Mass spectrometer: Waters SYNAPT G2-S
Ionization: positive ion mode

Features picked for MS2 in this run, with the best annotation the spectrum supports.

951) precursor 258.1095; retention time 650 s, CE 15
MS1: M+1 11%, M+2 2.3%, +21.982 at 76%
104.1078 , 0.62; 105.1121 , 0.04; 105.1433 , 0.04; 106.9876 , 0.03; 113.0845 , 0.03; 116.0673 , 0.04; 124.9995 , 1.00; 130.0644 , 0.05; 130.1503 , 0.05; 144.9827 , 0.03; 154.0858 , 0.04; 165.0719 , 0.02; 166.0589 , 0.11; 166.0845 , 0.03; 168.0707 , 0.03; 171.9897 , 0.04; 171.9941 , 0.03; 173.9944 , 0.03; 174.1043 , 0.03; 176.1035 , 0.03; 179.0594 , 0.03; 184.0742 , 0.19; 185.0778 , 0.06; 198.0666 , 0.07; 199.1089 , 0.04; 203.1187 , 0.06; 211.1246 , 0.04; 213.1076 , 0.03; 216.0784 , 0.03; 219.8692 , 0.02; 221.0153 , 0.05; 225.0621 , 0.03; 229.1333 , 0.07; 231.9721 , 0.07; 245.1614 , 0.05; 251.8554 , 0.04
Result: Ion formula C8H21NO6P+; adduct and structure open.
Annotated peaks: 199.1089 C7H20O4P+; 184.0742 C5H15NO4P+; 124.9995 C2H6O4P+; 104.1078 C5H14NO+

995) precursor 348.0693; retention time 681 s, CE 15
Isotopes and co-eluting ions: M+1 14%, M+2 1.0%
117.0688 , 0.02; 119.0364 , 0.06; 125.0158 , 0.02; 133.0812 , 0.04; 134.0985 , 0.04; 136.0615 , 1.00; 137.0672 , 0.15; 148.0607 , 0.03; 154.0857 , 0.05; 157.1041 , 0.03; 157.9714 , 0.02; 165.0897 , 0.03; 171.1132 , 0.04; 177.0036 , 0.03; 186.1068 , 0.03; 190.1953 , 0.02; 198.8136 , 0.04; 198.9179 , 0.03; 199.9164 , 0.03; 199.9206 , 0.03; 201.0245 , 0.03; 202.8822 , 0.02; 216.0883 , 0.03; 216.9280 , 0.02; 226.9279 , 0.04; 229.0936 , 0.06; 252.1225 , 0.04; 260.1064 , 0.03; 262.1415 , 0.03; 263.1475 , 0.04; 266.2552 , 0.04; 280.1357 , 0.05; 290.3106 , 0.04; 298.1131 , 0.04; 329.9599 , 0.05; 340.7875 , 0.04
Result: Ion formula C10H15N5O7P+; adduct and structure open. Class: Purine nucleotides.
Annotated peaks: 229.0936 C8H13N4O4+; 171.1132 C8H15N2O2+

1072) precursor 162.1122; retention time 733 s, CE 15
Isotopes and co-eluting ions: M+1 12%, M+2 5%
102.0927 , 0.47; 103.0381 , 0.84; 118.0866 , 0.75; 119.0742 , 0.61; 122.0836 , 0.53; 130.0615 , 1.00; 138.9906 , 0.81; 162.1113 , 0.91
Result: Ion formula C7H16NO3+; adduct and structure open.
Annotated peaks: 162.1113 precursor; 118.0866 C5H12NO2+; 103.0381 C4H7O3+; 102.0927 C5H12NO+

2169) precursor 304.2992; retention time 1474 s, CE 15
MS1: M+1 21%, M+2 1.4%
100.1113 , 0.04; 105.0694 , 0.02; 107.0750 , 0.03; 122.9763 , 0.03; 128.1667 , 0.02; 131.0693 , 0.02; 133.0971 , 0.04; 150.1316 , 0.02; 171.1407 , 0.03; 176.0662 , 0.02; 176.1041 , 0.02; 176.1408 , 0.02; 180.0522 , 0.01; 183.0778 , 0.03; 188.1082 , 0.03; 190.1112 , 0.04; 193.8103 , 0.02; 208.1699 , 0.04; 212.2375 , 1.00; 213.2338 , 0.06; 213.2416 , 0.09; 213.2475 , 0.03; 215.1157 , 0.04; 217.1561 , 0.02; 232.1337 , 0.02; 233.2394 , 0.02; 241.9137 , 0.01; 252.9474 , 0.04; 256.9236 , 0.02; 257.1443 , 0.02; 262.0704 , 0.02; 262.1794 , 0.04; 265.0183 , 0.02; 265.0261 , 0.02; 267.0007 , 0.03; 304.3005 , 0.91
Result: Ion formula C21H38N+; adduct and structure open. Class: Benzene and substituted derivatives.
Ranked candidates for C21H38N [M]+: Benzododecinium, CCCCCCCCCCCC[N+](C)(C)Cc1ccccc1: 0.26; something else: 0.74
Annotated peaks: 304.3005 precursor; 212.2375 C14H30N+
